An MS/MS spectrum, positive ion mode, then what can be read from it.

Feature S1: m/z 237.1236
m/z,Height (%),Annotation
146.0599,100,C9H8NO+ loss of C3H9NO2
219.0768,3,
237.1239,24,C12H17N2O3+ precursor
Call: The ion is C12H17N2O3+. Estimated probability 0.99. Elutes at 1.0 min.
Chance of each structure for C12H13NO3 [M+NH4]+: ethyl 2-(5-hydroxy-1H-indol-3-yl)acetate, CCOC(=O)Cc1c[nH]c2ccc(O)cc12: 0.13; other: 0.87

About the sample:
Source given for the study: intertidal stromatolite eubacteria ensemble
MS platform: Q Exactive
Run details: site: S8; setting: stromatolite barrage pool; material: pool water (dissolved organic matter); method: C18 reverse phase, positive ESI, Q Exactive
Data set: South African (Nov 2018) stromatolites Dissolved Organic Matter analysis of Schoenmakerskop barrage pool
